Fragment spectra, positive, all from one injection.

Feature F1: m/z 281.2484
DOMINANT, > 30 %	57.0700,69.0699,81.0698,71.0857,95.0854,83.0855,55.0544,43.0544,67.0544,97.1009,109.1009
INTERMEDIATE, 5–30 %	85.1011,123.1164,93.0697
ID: Composition C18H33O2+; not identified further.
Assigned peaks: 123.1164: C9H15+; 109.1009: C8H13+; 97.1009: C7H13+; 95.0854: C7H11+; 93.0697: C7H9+; 85.1011: C6H13+; 83.0855: C6H11+; 81.0698: C6H9+; 71.0857: C5H11+; 69.0699: C5H9+; 67.0544: C5H7+; 57.0700: C4H9+; 55.0544: C4H7+; 43.0544: C3H7+

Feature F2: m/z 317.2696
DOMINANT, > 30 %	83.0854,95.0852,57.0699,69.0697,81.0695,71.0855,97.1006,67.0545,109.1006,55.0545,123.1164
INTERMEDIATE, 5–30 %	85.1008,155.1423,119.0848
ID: Formula C18H36O4, ion [M+H]+. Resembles 9,10-Dihydroxystearic acid (CCCCCCCCC(O)C(O)CCCCCCCC(=O)O) but not peak for peak; possibly an isomer. Branching and double-bond position are not determined by this spectrum. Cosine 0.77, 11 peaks.
Assigned peaks: 109.1006: C8H13+; 97.1006: C7H13+; 95.0852: C7H11+; 83.0854: C6H11+; 81.0695: C6H9+; 71.0855: C5H11+; 69.0697: C5H9+; 67.0545: C5H7+; 57.0699: C4H9+; 55.0545: C4H7+

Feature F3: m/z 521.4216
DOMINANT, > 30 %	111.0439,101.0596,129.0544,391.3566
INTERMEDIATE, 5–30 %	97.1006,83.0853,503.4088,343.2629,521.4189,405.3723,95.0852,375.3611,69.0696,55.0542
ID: Precursor ion composition C32H57O5+; no structure assigned.
Assigned peaks: 521.4189: C32H57O5+ (precursor); 503.4088: C32H55O4+ (H2O lost); 405.3723: C27H49O2+; 391.3566: C26H47O2+; 375.3611: C26H47O+; 129.0544: C6H9O3+; 111.0439: C6H7O2+; 101.0596: C5H9O2+; 97.1006: C7H13+; 95.0852: C7H11+; 83.0853: C6H11+; 69.0696: C5H9+; 55.0542: C4H7+

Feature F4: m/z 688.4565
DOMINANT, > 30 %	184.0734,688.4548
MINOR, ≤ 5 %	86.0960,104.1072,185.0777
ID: No annotation.

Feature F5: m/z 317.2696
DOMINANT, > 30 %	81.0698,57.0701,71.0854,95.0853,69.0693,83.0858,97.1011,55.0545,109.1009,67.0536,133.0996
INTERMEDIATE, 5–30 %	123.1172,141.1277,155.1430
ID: C18H36O4, [M+H]+: 9,10-Dihydroxystearic acid or an isomer (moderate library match). CCCCCCCCC(O)C(O)CCCCCCCC(=O)O Branching and double-bond position are not determined by this spectrum. Class: Lipids and lipid-like molecules / Fatty Acyls. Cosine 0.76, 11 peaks.
Assigned peaks: 109.1009: C8H13+; 97.1011: C7H13+; 95.0853: C7H11+; 83.0858: C6H11+; 81.0698: C6H9+; 71.0854: C5H11+; 69.0693: C5H9+; 67.0536: C5H7+; 57.0701: C4H9+; 55.0545: C4H7+

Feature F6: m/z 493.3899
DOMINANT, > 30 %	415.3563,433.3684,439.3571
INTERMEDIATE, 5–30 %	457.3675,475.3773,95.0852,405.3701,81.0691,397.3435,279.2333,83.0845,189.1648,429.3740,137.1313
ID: Composition C30H53O5+; not identified further.
Assigned peaks: 475.3773: C30H51O4+ (H2O lost); 457.3675: C30H49O3+ (2 H2O lost); 439.3571: C30H47O2+ (3 H2O lost); 433.3684: C28H49O3+ (C2H4O2 lost); 429.3740: C29H49O2+ (CH2O2 + H2O lost); 415.3563: C28H47O2+ (C2H6O3 lost); 95.0852: C7H11+; 83.0845: C6H11+; 81.0691: C6H9+

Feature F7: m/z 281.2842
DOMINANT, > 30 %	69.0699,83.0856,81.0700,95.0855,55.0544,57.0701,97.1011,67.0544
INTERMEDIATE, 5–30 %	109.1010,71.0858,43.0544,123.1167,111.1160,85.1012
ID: Composition C19H37O+; not identified further.
Assigned peaks: 123.1167: C9H15+; 111.1160: C8H15+; 109.1010: C8H13+; 97.1011: C7H13+; 95.0855: C7H11+; 85.1012: C6H13+; 83.0856: C6H11+; 81.0700: C6H9+; 71.0858: C5H11+; 69.0699: C5H9+; 67.0544: C5H7+; 57.0701: C4H9+; 55.0544: C4H7+; 43.0544: C3H7+

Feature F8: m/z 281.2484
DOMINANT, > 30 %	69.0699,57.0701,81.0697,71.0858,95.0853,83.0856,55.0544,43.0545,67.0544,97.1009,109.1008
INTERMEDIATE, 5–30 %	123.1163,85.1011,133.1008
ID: Composition C18H33O2+; not identified further.
Ranked candidates for C18H34O3 [M+H-H2O]+: 10-Oxooctadecanoic acid, CCCCCCCCC(=O)CCCCCCCCC(=O)O: 0.30; FA 18:1+1O, CCCCCCCCC1OC1CCCCCCCC(=O)O: 0.03; other: 0.67
Assigned peaks: 133.1008: C10H13+; 123.1163: C9H15+; 109.1008: C8H13+; 97.1009: C7H13+; 95.0853: C7H11+; 85.1011: C6H13+; 83.0856: C6H11+; 81.0697: C6H9+; 71.0858: C5H11+; 69.0699: C5H9+; 67.0544: C5H7+; 57.0701: C4H9+; 55.0544: C4H7+; 43.0545: C3H7+

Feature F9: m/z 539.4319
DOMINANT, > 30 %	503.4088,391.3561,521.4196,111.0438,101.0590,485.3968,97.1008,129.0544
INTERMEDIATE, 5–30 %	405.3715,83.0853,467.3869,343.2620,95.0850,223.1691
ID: Best ion formula, uncertain: C32H59O6+.
Assigned peaks: 521.4196: C32H57O5+ (H2O lost); 503.4088: C32H55O4+ (2 H2O lost); 485.3968: C32H53O3+ (3 H2O lost); 467.3869: C32H51O2+ (H8O4 lost); 405.3715: C27H49O2+; 391.3561: C26H47O2+; 223.1691: C14H23O2+; 129.0544: C6H9O3+; 111.0438: C6H7O2+; 101.0590: C5H9O2+; 97.1008: C7H13+; 95.0850: C7H11+; 83.0853: C6H11+

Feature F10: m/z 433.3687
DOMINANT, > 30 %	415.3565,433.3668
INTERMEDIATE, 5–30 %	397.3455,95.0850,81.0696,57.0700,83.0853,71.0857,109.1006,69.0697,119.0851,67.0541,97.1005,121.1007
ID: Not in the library, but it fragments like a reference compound (C=C(C)C1CCC2(C)C(CCC3C4(C)CCC(C)(C)C(O)C4CCC32C)C1(C)CCC(=O)O) offset by -26.0157 = -C2H2. Ion C28H49O3+, neutral C28H48O3. The formula is firmer than the structure.
Assigned peaks: 433.3668: C28H49O3+ (precursor); 415.3565: C28H47O2+ (H2O lost); 397.3455: C28H45O+ (2 H2O lost); 121.1007: C9H13+; 119.0851: C9H11+; 109.1006: C8H13+; 97.1005: C7H13+; 95.0850: C7H11+; 83.0853: C6H11+; 81.0696: C6H9+; 69.0697: C5H9+; 67.0541: C5H7+; 57.0700: C4H9+

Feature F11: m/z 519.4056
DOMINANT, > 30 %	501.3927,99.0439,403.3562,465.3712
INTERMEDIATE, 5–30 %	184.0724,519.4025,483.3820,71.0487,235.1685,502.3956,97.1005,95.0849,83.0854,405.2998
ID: Composition C32H55O5+; not identified further.
Assigned peaks: 519.4025: C32H55O5+ (precursor); 501.3927: C32H53O4+ (H2O lost); 483.3820: C32H51O3+ (2 H2O lost); 465.3712: C32H49O2+ (3 H2O lost); 405.2998: C25H41O4+; 403.3562: C27H47O2+; 235.1685: C15H23O2+; 184.0724: C9H12O4+•; 99.0439: C5H7O2+; 97.1005: C7H13+; 95.0849: C7H11+; 83.0854: C6H11+; 71.0487: C4H7O+

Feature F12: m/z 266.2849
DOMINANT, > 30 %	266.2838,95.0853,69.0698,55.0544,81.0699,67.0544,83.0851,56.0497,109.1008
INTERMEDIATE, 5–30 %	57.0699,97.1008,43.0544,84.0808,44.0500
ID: Composition C18H36N+; not identified further.
Assigned peaks: 266.2838: C18H36N+ (precursor); 109.1008: C8H13+; 97.1008: C7H13+; 95.0853: C7H11+; 84.0808: C5H10N+; 83.0851: C6H11+; 81.0699: C6H9+; 69.0698: C5H9+; 67.0544: C5H7+; 57.0699: C4H9+; 56.0497: C3H6N+; 55.0544: C4H7+; 44.0500: C2H6N+; 43.0544: C3H7+

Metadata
Sample origin: Homo sapiens
MS platform: 6545 Q-TOF LC/MS
Study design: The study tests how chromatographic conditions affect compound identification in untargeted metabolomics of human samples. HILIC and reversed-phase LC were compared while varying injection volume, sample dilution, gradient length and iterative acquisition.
Dose: 10 uL injection
Title: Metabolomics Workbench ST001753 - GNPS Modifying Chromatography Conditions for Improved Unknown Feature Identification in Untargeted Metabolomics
Tags: GNPS
